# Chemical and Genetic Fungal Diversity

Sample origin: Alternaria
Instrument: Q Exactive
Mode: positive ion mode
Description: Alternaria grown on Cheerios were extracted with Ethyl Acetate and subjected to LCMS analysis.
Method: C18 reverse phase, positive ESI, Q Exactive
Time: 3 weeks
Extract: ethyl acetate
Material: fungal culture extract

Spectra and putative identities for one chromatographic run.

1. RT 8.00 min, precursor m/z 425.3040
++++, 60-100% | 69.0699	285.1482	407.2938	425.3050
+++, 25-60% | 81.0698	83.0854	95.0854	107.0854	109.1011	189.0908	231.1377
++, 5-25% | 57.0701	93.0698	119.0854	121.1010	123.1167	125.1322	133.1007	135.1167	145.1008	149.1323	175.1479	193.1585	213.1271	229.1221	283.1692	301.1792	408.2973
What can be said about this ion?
The ion is C28H41O3+.
Peaks: 425.3050 = C28H41O3+ (precursor) | 407.2938 = C28H39O2+ loss of H2O | 301.1792 = C19H25O3+ loss of C9H16 | 285.1482 = C18H21O3+ loss of C10H20 | 283.1692 = C19H23O2+ loss of C9H18O | 231.1377 = C15H19O2+ loss of C13H22O | 229.1221 = C15H17O2+ loss of C13H24O | 213.1271 = C15H17O+ | 193.1585 = C13H21O+ | 189.0908 = C12H13O2+ | 175.1479 = C13H19+ | 149.1323 = C11H17+ | 145.1008 = C11H13+ | 135.1167 = C10H15+ | 133.1007 = C10H13+ | 125.1322 = C9H17+ | 123.1167 = C9H15+ | 121.1010 = C9H13+ | 119.0854 = C9H11+ | 109.1011 = C8H13+ | 107.0854 = C8H11+ | 95.0854 = C7H11+ | 93.0698 = C7H9+ | 83.0854 = C6H11+ | 81.0698 = C6H9+ | 69.0699 = C5H9+ | 57.0701 = C4H9+

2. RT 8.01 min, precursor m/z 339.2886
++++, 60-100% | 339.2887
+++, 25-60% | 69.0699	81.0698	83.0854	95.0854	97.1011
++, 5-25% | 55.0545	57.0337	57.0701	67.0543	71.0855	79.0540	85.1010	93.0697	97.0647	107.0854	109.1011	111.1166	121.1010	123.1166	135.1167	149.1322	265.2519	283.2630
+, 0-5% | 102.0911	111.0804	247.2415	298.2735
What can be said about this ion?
The ion is C21H39O3+. Likely class: Glycerolipids.
Peaks: 339.2887 = C21H39O3+ (precursor) | 283.2630 = C18H35O2+ loss of C3H4O | 265.2519 = C18H33O+ loss of C3H6O2 | 247.2415 = C18H31+ loss of C3H8O3 | 149.1322 = C11H17+ loss of C10H22O3 | 135.1167 = C10H15+ | 123.1166 = C9H15+ | 121.1010 = C9H13+ | 111.1166 = C8H15+ | 111.0804 = C7H11O+ | 109.1011 = C8H13+ | 107.0854 = C8H11+ | 97.1011 = C7H13+ | 97.0647 = C6H9O+ | 95.0854 = C7H11+ | 93.0697 = C7H9+ | 85.1010 = C6H13+ | 83.0854 = C6H11+ | 81.0698 = C6H9+ | 79.0540 = C6H7+ | 71.0855 = C5H11+ | 69.0699 = C5H9+ | 67.0543 = C5H7+ | 57.0701 = C4H9+ | 57.0337 = C3H5O+ | 55.0545 = C4H7+

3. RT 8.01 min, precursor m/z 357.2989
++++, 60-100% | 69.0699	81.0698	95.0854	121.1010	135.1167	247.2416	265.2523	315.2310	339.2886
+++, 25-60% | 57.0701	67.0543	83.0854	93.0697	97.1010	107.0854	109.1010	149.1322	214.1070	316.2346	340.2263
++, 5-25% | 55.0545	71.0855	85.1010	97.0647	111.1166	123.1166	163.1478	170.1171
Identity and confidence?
[M+H]+ of MG 18:1, C21H40O4.
Peaks: 339.2886 = C21H39O3+ loss of H2O | 265.2523 = C18H33O+ loss of C3H8O3 | 247.2416 = C18H31+ loss of C3H10O4 | 163.1478 = C12H19+ loss of C9H22O4 | 149.1322 = C11H17+ | 135.1167 = C10H15+ | 123.1166 = C9H15+ | 121.1010 = C9H13+ | 111.1166 = C8H15+ | 109.1010 = C8H13+ | 107.0854 = C8H11+ | 97.1010 = C7H13+ | 97.0647 = C6H9O+ | 95.0854 = C7H11+ | 93.0697 = C7H9+ | 85.1010 = C6H13+ | 83.0854 = C6H11+ | 81.0698 = C6H9+ | 71.0855 = C5H11+ | 69.0699 = C5H9+ | 67.0543 = C5H7+ | 57.0701 = C4H9+ | 55.0545 = C4H7+

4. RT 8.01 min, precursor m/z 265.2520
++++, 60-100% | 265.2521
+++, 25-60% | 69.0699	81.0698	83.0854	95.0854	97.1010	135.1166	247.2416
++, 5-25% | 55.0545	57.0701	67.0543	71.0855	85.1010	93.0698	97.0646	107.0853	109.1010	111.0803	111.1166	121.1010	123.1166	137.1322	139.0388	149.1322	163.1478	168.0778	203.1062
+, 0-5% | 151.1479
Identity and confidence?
The ion is C18H33O+. Likely class: Fatty Acyls.
Peaks: 265.2521 = C18H33O+ (precursor) | 247.2416 = C18H31+ loss of H2O | 163.1478 = C12H19+ loss of C6H14O | 151.1479 = C11H19+ loss of C7H14O | 149.1322 = C11H17+ loss of C7H16O | 137.1322 = C10H17+ loss of C8H16O | 135.1166 = C10H15+ loss of C8H18O | 123.1166 = C9H15+ loss of C9H18O | 121.1010 = C9H13+ loss of C9H20O | 111.1166 = C8H15+ loss of C10H18O | 111.0803 = C7H11O+ loss of C11H22 | 109.1010 = C8H13+ loss of C10H20O | 107.0853 = C8H11+ loss of C10H22O | 97.1010 = C7H13+ loss of C11H20O | 97.0646 = C6H9O+ loss of C12H24 | 95.0854 = C7H11+ loss of C11H22O | 93.0698 = C7H9+ loss of C11H24O | 85.1010 = C6H13+ loss of C12H20O | 83.0854 = C6H11+ loss of C12H22O | 81.0698 = C6H9+ loss of C12H24O | 71.0855 = C5H11+ loss of C13H22O | 69.0699 = C5H9+ loss of C13H24O | 67.0543 = C5H7+ loss of C13H26O | 57.0701 = C4H9+ | 55.0545 = C4H7+

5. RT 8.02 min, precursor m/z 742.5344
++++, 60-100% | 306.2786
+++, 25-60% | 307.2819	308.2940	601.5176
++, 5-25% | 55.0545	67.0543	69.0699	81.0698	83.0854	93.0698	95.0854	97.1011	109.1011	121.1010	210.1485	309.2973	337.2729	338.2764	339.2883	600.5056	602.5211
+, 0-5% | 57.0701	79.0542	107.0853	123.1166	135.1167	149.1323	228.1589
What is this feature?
Level 3: PE 36:3 | C41H76NO8P | [M+H]+.
Peaks: 601.5176 = C39H69O4+ loss of C2H8NO4P | 339.2883 = C21H39O3+ | 337.2729 = C21H37O3+ | 308.2940 = C20H38NO+ | 306.2786 = C20H36NO+ | 210.1485 = C12H20NO2+ | 135.1167 = C10H15+ | 123.1166 = C9H15+ | 121.1010 = C9H13+ | 109.1011 = C8H13+ | 107.0853 = C8H11+ | 97.1011 = C7H13+ | 95.0854 = C7H11+ | 93.0698 = C7H9+ | 83.0854 = C6H11+ | 81.0698 = C6H9+ | 69.0699 = C5H9+ | 67.0543 = C5H7+ | 55.0545 = C4H7+

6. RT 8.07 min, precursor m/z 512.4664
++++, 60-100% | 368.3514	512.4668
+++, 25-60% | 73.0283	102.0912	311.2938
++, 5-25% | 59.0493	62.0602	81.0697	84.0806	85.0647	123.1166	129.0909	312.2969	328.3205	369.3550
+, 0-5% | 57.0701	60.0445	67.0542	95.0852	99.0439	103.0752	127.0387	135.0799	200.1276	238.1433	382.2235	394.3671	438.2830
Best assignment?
The ion is C31H62NO4+. Likely class: Fatty Acyls.
Peaks: 512.4668 = C31H62NO4+ (precursor) | 368.3514 = C23H46NO2+ loss of C8H16O2 | 328.3205 = C20H42NO2+ loss of C11H20O2 | 311.2938 = C20H39O2+ | 200.1276 = C10H18NO3+ | 129.0909 = C7H13O2+ | 127.0387 = C6H7O3+ | 123.1166 = C9H15+ | 103.0752 = C5H11O2+ | 102.0912 = C5H12NO+ | 85.0647 = C5H9O+ | 84.0806 = C5H10N+ | 81.0697 = C6H9+ | 73.0283 = C3H5O2+ | 62.0602 = C2H8NO+ | 59.0493 = C3H7O+

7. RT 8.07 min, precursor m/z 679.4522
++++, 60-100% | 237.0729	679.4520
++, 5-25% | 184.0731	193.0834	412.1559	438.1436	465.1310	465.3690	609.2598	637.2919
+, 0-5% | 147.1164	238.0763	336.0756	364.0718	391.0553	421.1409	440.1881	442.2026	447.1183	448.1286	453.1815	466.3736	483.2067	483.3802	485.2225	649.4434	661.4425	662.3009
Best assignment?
No annotation.

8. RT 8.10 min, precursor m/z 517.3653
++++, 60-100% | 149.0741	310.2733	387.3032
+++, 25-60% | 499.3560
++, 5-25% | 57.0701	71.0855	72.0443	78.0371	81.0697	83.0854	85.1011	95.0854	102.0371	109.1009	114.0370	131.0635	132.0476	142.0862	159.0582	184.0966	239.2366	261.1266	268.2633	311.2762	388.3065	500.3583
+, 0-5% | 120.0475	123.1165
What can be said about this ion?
Likely formula C27H52N2O5S ([M+H]+, ion C27H53N2O5S+). Likely class: Fatty Acyls.
Ranked candidates for C27H52N2O5S [M+H]+: CCCCCCCCCCCCCCCC(=O)SCCNC(=O)CCNC(=O)C(O)C(C)(C)CO (in silico) (0.14) | CC(C)CCCCCCCCCCCCC(=O)SCCNC(=O)CCNC(=O)C(O)C(C)(C)CO (in silico) (0.03) | other (0.83)
Peaks: 499.3560 = C27H51N2O4S+ loss of H2O | 387.3032 = C21H43N2O2S+ loss of C6H10O3 | 310.2733 = C19H36NO2+ | 268.2633 = C17H34NO+ | 239.2366 = C16H31O+ | 184.0966 = C9H14NO3+ | 159.0582 = C6H11N2OS+ | 149.0741 = C5H13N2OS+ | 142.0862 = C7H12NO2+ | 132.0476 = C5H10NOS+ | 131.0635 = C5H11N2S+ | 123.1165 = C9H15+ | 114.0370 = C5H8NS+ | 109.1009 = C8H13+ | 102.0371 = C4H8NS+ | 95.0854 = C7H11+ | 85.1011 = C6H13+ | 83.0854 = C6H11+ | 81.0697 = C6H9+ | 78.0371 = C2H8NS+ | 72.0443 = C3H6NO+ | 71.0855 = C5H11+ | 57.0701 = C4H9+

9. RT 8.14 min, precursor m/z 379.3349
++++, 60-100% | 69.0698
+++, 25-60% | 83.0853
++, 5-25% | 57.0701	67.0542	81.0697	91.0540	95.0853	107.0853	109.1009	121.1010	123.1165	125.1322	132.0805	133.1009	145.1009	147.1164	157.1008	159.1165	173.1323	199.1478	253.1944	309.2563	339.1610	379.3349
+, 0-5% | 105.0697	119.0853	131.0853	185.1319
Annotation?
The ion is C28H43+. Likely class: Steroids and steroid derivatives.
Ranked candidates: Ergosterol, CC(C)C(C)C=CC(C)C1CCC2C3=CC=C4CC(O)CCC4(C)C3CCC21C as [M+H-H2O]+ (0.26) | CC(C)C(C)C=CC(C)C1CCC2C3C(O)C=C4CC(O)CCC4(C)C3CCC12C as [M+H-2H2O]+ (0.08) | CC1=C(C=CC2=CCCC3(C)C2CCC3C(C)C=CC(C)C(C)C)CC(O)CC1 as [M+H-H2O]+ (0.04) | ergosta-7,22-diene-3beta,6beta-diol, CC(C)C(C)C=CC(C)C1CCC2C3=CC(O)C4CC(O)CCC4(C)C3CCC21C as [M+H-2H2O]+ (0.03) | other (0.59)
Peaks: 379.3349 = C28H43+ (precursor) | 309.2563 = C23H33+ loss of C5H10 | 253.1944 = C19H25+ loss of C9H18 | 199.1478 = C15H19+ loss of C13H24 | 185.1319 = C14H17+ loss of C14H26 | 173.1323 = C13H17+ | 159.1165 = C12H15+ | 157.1008 = C12H13+ | 147.1164 = C11H15+ | 145.1009 = C11H13+ | 133.1009 = C10H13+ | 131.0853 = C10H11+ | 125.1322 = C9H17+ | 123.1165 = C9H15+ | 121.1010 = C9H13+ | 119.0853 = C9H11+ | 109.1009 = C8H13+ | 107.0853 = C8H11+ | 105.0697 = C8H9+ | 95.0853 = C7H11+ | 91.0540 = C7H7+ | 83.0853 = C6H11+ | 81.0697 = C6H9+ | 69.0698 = C5H9+ | 67.0542 = C5H7+ | 57.0701 = C4H9+

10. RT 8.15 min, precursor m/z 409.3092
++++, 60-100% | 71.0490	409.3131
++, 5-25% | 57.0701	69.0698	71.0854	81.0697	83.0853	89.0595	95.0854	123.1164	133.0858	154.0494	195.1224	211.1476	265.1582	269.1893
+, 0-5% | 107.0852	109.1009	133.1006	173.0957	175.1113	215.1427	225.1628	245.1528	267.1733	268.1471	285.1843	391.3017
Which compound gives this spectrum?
Not annotated.

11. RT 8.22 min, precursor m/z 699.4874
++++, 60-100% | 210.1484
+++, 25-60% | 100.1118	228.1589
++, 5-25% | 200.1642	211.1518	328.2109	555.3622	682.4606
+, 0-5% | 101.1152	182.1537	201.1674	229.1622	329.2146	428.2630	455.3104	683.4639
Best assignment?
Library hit: Enniatin A; C36H63N3O9; [M+NH4]+; CC(CC)C1C(=O)OC(C(C)C)C(=O)N(C)C(C(C)CC)C(=O)OC(C(C)C)C(=O)N(C)C(C(C)CC)C(=O)OC(C(C)C)C(=O)N1C. No standard was run, so an isomer is possible. (Peptidomimetics).
Peaks: 682.4606 = C36H64N3O9+ loss of NH3 | 555.3622 = C29H51N2O8+ loss of C7H16N2O | 455.3104 = C24H43N2O6+ | 428.2630 = C22H38NO7+ | 328.2109 = C17H30NO5+ | 228.1589 = C12H22NO3+ | 210.1484 = C12H20NO2+ | 200.1642 = C11H22NO2+ | 182.1537 = C11H20NO+ | 100.1118 = C6H14N+

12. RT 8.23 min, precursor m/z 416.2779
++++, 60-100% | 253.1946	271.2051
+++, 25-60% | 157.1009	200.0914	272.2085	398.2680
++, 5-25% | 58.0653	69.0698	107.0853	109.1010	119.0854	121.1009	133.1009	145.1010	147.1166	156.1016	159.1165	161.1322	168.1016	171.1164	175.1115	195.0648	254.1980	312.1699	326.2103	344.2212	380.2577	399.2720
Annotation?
Likely formula C25H37NO4 ([M+H]+, ion C25H38NO4+).
Ranked candidates for C25H37NO4 [M+H]+: CC1CC(C)C2C(C=CC(C3(C)OC3C)C2C(=O)C2=C(O)C(C(C)C)N(C)C2=O)C1 (0.35) | other (0.65)
Peaks: 398.2680 = C25H36NO3+ loss of H2O | 380.2577 = C25H34NO2+ loss of 2 H2O | 344.2212 = C21H30NO3+ loss of C4H8O | 326.2103 = C21H28NO2+ loss of C4H10O2 | 271.2051 = C19H27O+ loss of C6H11NO3 | 253.1946 = C19H25+ loss of C6H13NO4 | 200.0914 = C9H14NO4+ | 195.0648 = C10H11O4+ | 175.1115 = C12H15O+ | 171.1164 = C13H15+ | 168.1016 = C9H14NO2+ | 161.1322 = C12H17+ | 159.1165 = C12H15+ | 157.1009 = C12H13+ | 156.1016 = C8H14NO2+ | 147.1166 = C11H15+ | 145.1010 = C11H13+ | 133.1009 = C10H13+ | 121.1009 = C9H13+ | 119.0854 = C9H11+ | 109.1010 = C8H13+ | 107.0853 = C8H11+ | 69.0698 = C5H9+ | 58.0653 = C3H8N+
